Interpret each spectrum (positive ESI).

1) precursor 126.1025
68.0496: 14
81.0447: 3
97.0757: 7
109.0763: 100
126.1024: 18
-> [M+H]+, C6H11N3, Cn1cnc(CCN)c1, 1-Methylhistamine [level 2]. Class: Organonitrogen compounds. Eluted at 1129 s.
Annotated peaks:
  m/z 68.0496 C4H6N+ (C2H6N2 lost)
  m/z 97.0757 C5H9N2+ (CH3N lost)
  m/z 109.0763 C6H9N2+ (NH3 lost)
  m/z 126.1024 precursor

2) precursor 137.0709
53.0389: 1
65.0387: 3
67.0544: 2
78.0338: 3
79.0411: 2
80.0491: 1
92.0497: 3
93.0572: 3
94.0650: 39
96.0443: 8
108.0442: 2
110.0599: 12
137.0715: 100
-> Putatively 1-Methylnicotinamide (C7H9N2O, [M]+): c1ccc(C(N)=O)c[n+]1C. Belongs to Organoheterocyclic compounds > Pyridines and derivatives. Eluted at 1339 s.
Annotated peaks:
  m/z 53.0389 C4H5+ (C3H4N2O lost)
  m/z 65.0387 C5H5+ (C2H4N2O lost)
  m/z 67.0544 C5H7+ (C2H2N2O lost)
  m/z 78.0338 C5H4N+ (C2H5NO lost)
  m/z 80.0491 C5H6N+ (C2H3NO lost)
  m/z 92.0497 C6H6N+ (CH3NO lost)
  m/z 94.0650 C6H8N+ (HNCO lost)
  m/z 96.0443 C5H6NO+ (C2H3N lost)
  m/z 108.0442 C6H6NO+ (CH3N lost)
  m/z 110.0599 C6H8NO+ (HCN lost)
  m/z 137.0715 precursor

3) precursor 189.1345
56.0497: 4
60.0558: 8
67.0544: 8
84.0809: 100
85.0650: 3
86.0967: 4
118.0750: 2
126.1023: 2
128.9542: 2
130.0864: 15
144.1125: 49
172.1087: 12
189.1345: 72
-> Neutral formula C7H16N4O2 ([M+H]+); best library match Homoarginine, SMILES N=C(N)NCCCCC(N)C(=O)O. (Carboxylic acids and derivatives). Eluted at 1193 s.
Annotated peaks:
  m/z 56.0497 C3H6N+
  m/z 67.0544 C5H7+
  m/z 84.0809 C5H10N+
  m/z 85.0650 C5H9O+
  m/z 86.0967 C5H12N+
  m/z 126.1023 C6H12N3+ (CH5NO2 lost)
  m/z 130.0864 C6H12NO2+ (piece *CCCCC(N)C(=O)O)
  m/z 144.1125 C6H14N3O+ (CH3NO lost)
  m/z 172.1087 C7H14N3O2+ (NH3 lost)
  m/z 189.1345 precursor

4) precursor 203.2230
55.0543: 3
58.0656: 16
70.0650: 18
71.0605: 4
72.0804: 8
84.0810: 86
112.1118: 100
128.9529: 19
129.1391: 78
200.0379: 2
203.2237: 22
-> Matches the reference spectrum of Spermine. Formula C10H26N4, ion [M+H]+, structure NCCCNCCCCNCCCN. Belongs to Organic nitrogen compounds > Organonitrogen compounds. Eluted at 1142 s.
Annotated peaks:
  m/z 58.0656 C3H8N+
  m/z 70.0650 C4H8N+
  m/z 72.0804 C4H10N+
  m/z 84.0810 C5H10N+
  m/z 129.1391 C7H17N2+ (piece *CCCCNCCCN)
  m/z 203.2237 precursor

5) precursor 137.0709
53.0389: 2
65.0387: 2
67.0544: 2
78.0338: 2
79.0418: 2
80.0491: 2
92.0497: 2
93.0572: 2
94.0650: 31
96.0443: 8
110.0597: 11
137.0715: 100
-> [M]+, C7H9N2O, C[n+]1cccc(C(N)=O)c1, 1-Methylnicotinamide [level 2]. (Pyridines and derivatives). Eluted at 1355 s.
Annotated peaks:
  m/z 53.0389 C4H5+ (C3H4N2O lost)
  m/z 65.0387 C5H5+ (C2H4N2O lost)
  m/z 67.0544 C5H7+ (C2H2N2O lost)
  m/z 78.0338 C5H4N+ (C2H5NO lost)
  m/z 80.0491 C5H6N+ (C2H3NO lost)
  m/z 92.0497 C6H6N+ (CH3NO lost)
  m/z 94.0650 C6H8N+ (HNCO lost)
  m/z 96.0443 C5H6NO+ (C2H3N lost)
  m/z 110.0597 C6H8NO+ (HCN lost)
  m/z 137.0715 precursor

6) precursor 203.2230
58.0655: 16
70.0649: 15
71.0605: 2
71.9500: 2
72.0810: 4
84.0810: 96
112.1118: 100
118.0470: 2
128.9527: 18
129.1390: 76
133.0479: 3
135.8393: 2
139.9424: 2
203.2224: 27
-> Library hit: Spermine; C10H26N4; [M+H]+; NCCCNCCCCNCCCN. Class: Organonitrogen compounds. Eluted at 1204 s.
Annotated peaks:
  m/z 58.0655 C3H8N+
  m/z 70.0649 C4H8N+
  m/z 72.0810 C4H10N+
  m/z 84.0810 C5H10N+
  m/z 129.1390 C7H17N2+ (piece *CCCCNCCCN)
  m/z 203.2224 precursor

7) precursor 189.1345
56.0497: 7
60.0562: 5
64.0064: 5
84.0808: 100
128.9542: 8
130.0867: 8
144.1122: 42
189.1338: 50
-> [M+H]+ of Homoarginine (C7H16N4O2); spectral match. NC(CCCCNC(=N)N)C(=O)O. (Carboxylic acids and derivatives). Eluted at 1209 s.
Annotated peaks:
  m/z 56.0497 C3H6N+
  m/z 84.0808 C5H10N+
  m/z 130.0867 C6H12NO2+ (piece *CCCCC(N)C(=O)O)
  m/z 144.1122 C6H14N3O+ (CH3NO lost)
  m/z 189.1338 precursor

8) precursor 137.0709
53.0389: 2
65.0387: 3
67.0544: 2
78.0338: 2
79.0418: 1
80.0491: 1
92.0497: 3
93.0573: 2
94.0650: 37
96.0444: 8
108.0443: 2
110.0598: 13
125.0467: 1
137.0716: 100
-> Putatively 1-Methylnicotinamide (C7H9N2O, [M]+): C[n+]1cccc(C(N)=O)c1. Compound class: Organoheterocyclic compounds > Pyridines and derivatives. Eluted at 1278 s.
Annotated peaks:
  m/z 53.0389 C4H5+ (C3H4N2O lost)
  m/z 65.0387 C5H5+ (C2H4N2O lost)
  m/z 67.0544 C5H7+ (C2H2N2O lost)
  m/z 78.0338 C5H4N+ (C2H5NO lost)
  m/z 80.0491 C5H6N+ (C2H3NO lost)
  m/z 92.0497 C6H6N+ (CH3NO lost)
  m/z 94.0650 C6H8N+ (HNCO lost)
  m/z 96.0444 C5H6NO+ (C2H3N lost)
  m/z 108.0443 C6H6NO+ (CH3N lost)
  m/z 110.0598 C6H8NO+ (HCN lost)
  m/z 137.0716 precursor

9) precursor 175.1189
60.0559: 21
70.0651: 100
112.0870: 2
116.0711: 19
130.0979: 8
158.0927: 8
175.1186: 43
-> Neutral formula C6H14N4O2 ([M+H]+); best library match Arginine, SMILES N=C(N)NCCCC(N)C(=O)O. Compound class: Carboxylic acids and derivatives. Eluted at 1177 s.
Annotated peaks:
  m/z 70.0651 C4H8N+
  m/z 112.0870 C5H10N3+ (CH5NO2 lost)
  m/z 116.0711 C5H10NO2+ (piece *CCCC(N)C(=O)O)
  m/z 130.0979 C5H12N3O+ (CH3NO lost)
  m/z 158.0927 C6H12N3O2+ (NH3 lost)
  m/z 175.1186 precursor

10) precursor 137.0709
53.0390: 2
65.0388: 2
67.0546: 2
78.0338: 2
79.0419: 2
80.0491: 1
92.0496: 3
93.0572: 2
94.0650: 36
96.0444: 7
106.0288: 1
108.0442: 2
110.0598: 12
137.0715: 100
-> [M]+ of 1-Methylnicotinamide (C7H9N2O); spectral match. C[n+]1cccc(C(N)=O)c1. Class: Organoheterocyclic compounds > Pyridines and derivatives. Eluted at 1293 s.
Annotated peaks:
  m/z 53.0390 C4H5+ (C3H4N2O lost)
  m/z 65.0388 C5H5+ (C2H4N2O lost)
  m/z 67.0546 C5H7+ (C2H2N2O lost)
  m/z 78.0338 C5H4N+ (C2H5NO lost)
  m/z 80.0491 C5H6N+ (C2H3NO lost)
  m/z 92.0496 C6H6N+ (CH3NO lost)
  m/z 94.0650 C6H8N+ (HNCO lost)
  m/z 96.0444 C5H6NO+ (C2H3N lost)
  m/z 106.0288 C6H4NO+ (CH5N lost)
  m/z 108.0442 C6H6NO+ (CH3N lost)
  m/z 110.0598 C6H8NO+ (HCN lost)
  m/z 137.0715 precursor

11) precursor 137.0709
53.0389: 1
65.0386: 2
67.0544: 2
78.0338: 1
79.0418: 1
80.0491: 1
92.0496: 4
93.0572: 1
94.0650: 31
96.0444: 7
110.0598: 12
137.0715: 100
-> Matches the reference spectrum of 1-Methylnicotinamide. Formula C7H9N2O, ion [M]+, structure C[n+]1cccc(C(N)=O)c1. Belongs to Organoheterocyclic compounds / Pyridines and derivatives. Eluted at 1323 s.
Annotated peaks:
  m/z 53.0389 C4H5+ (C3H4N2O lost)
  m/z 65.0386 C5H5+ (C2H4N2O lost)
  m/z 67.0544 C5H7+ (C2H2N2O lost)
  m/z 78.0338 C5H4N+ (C2H5NO lost)
  m/z 80.0491 C5H6N+ (C2H3NO lost)
  m/z 92.0496 C6H6N+ (CH3NO lost)
  m/z 94.0650 C6H8N+ (HNCO lost)
  m/z 96.0444 C5H6NO+ (C2H3N lost)
  m/z 110.0598 C6H8NO+ (HCN lost)
  m/z 137.0715 precursor

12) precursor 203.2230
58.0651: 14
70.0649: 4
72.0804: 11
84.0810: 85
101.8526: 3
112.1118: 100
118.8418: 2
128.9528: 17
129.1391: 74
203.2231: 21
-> [M+H]+, C10H26N4, NCCCNCCCCNCCCN, Spermine [level 2]. (Organic nitrogen compounds / Organonitrogen compounds). Eluted at 1267 s.
Annotated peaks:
  m/z 58.0651 C3H8N+
  m/z 70.0649 C4H8N+
  m/z 72.0804 C4H10N+
  m/z 84.0810 C5H10N+
  m/z 129.1391 C7H17N2+ (piece *CCCCNCCCN)
  m/z 203.2231 precursor

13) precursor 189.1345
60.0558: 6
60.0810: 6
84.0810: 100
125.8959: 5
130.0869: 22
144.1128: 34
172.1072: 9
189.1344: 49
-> [M+H]+ of Homoarginine (C7H16N4O2); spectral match. N=C(N)NCCCCC(N)C(=O)O. (Organic acids and derivatives / Carboxylic acids and derivatives). Eluted at 1161 s.
Annotated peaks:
  m/z 84.0810 C5H10N+
  m/z 130.0869 C6H12NO2+ (piece *CCCCC(N)C(=O)O)
  m/z 144.1128 C6H14N3O+ (CH3NO lost)
  m/z 172.1072 C7H14N3O2+ (NH3 lost)
  m/z 189.1344 precursor

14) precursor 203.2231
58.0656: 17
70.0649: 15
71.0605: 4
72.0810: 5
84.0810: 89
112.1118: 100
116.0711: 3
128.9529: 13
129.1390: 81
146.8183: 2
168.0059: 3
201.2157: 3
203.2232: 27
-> C10H26N4, seen as [M+H]+. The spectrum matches Spermine, NCCCNCCCCNCCCN (MSI level 2). Class: Organic nitrogen compounds / Organonitrogen compounds. Eluted at 1173 s.
Annotated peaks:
  m/z 58.0656 C3H8N+
  m/z 70.0649 C4H8N+
  m/z 72.0810 C4H10N+
  m/z 84.0810 C5H10N+
  m/z 129.1390 C7H17N2+ (piece *CCCCNCCCN)

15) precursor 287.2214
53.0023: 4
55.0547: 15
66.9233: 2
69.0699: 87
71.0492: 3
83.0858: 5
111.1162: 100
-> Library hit: 2,2,4-Trimethyl-1,3-pentadienol diisobutyrate; C16H30O4; [M+H]+; CC(C)C(=O)OCC(C)(C)C(OC(=O)C(C)C)C(C)C. Class: Organic acids and derivatives / Carboxylic acids and derivatives. Eluted at 1362 s.
Annotated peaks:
  m/z 55.0547 C4H7+
  m/z 69.0699 C5H9+
  m/z 71.0492 C4H7O+ (piece *C(=O)C(C)C)
  m/z 83.0858 C6H11+
  m/z 111.1162 C8H15+

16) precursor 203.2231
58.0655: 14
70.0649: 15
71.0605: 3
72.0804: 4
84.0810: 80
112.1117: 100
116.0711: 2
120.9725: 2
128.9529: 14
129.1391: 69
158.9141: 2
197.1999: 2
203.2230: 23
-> [M+H]+ of Spermine (C10H26N4); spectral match. NCCCNCCCCNCCCN. Class: Organic nitrogen compounds / Organonitrogen compounds. Eluted at 1157 s.
Annotated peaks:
  m/z 58.0655 C3H8N+
  m/z 70.0649 C4H8N+
  m/z 72.0804 C4H10N+
  m/z 84.0810 C5H10N+
  m/z 129.1391 C7H17N2+ (piece *CCCCNCCCN)
  m/z 203.2230 precursor

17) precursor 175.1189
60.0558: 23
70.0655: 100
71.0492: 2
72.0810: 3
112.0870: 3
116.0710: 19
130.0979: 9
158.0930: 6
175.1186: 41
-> C6H14N4O2, seen as [M+H]+. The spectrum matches Arginine, C(CCNC(=N)N)C(N)C(=O)O (MSI level 2). Class: Organic acids and derivatives / Carboxylic acids and derivatives. Eluted at 1146 s.
Annotated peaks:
  m/z 70.0655 C4H8N+
  m/z 71.0492 C4H7O+
  m/z 72.0810 C4H10N+
  m/z 112.0870 C5H10N3+ (CH5NO2 lost)
  m/z 116.0710 C5H10NO2+ (piece *CCCC(N)C(=O)O)
  m/z 130.0979 C5H12N3O+ (CH3NO lost)
  m/z 158.0930 C6H12N3O2+ (NH3 lost)
  m/z 175.1186 precursor

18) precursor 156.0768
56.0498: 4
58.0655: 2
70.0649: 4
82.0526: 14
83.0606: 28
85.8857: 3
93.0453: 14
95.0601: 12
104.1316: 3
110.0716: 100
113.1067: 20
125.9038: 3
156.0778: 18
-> Level 2: histidine | C6H9N3O2 | [M+H]+ | NC(Cc1c[nH]cn1)C(=O)O. Compound class: Organic acids and derivatives / Carboxylic acids and derivatives. Eluted at 1110 s.
Annotated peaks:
  m/z 83.0606 C4H7N2+ (piece *Cc1c[nH]cn1)
  m/z 93.0453 C5H5N2+ (CH5NO2 lost)
  m/z 95.0601 C5H7N2+ (CH3NO2 lost)
  m/z 110.0716 C5H8N3+ histidine immonium
  m/z 156.0778 precursor

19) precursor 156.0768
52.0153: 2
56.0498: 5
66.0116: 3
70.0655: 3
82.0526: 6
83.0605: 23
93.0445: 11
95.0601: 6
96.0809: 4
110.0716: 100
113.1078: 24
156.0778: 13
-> histidine, C6H9N3O2, [M+H]+, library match (level 2). SMILES OC(=O)C(N)Cc1c[nH]cn1. Belongs to Organic acids and derivatives / Carboxylic acids and derivatives. Eluted at 1126 s.
Annotated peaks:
  m/z 56.0498 C3H6N+
  m/z 83.0605 C4H7N2+ (piece *Cc1c[nH]cn1)
  m/z 93.0445 C5H5N2+ (CH5NO2 lost)
  m/z 95.0601 C5H7N2+ (CH3NO2 lost)
  m/z 110.0716 C5H8N3+ histidine immonium
  m/z 156.0778 precursor

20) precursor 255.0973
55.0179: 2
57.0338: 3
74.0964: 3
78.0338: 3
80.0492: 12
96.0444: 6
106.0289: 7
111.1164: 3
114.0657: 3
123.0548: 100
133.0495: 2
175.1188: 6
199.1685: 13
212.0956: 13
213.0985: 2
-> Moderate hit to Nicotinamide riboside, c1ccc(C(N)=O)c[n+]1C1OC(CO)C(O)C1O; C11H15N2O5 as [M]+. The formula is firmer than the structure. (Organic oxygen compounds / Organooxygen compounds). Eluted at 1166 s.
Annotated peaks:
  m/z 55.0179 C3H3O+
  m/z 57.0338 C3H5O+
  m/z 78.0338 C5H4N+
  m/z 80.0492 C5H6N+
  m/z 96.0444 C5H6NO+
  m/z 106.0289 C6H4NO+
  m/z 123.0548 C6H7N2O+

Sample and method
Organism: Homo sapiens
MS platform: Q Exactive
Sample: smoking: NonSmoker; clinical group: resistant hypertension patients; extract: chloroform/methanol/water (1:3:1); method: pHILIC, Q Exactive, positive mode MS/MS; material: urine
Project: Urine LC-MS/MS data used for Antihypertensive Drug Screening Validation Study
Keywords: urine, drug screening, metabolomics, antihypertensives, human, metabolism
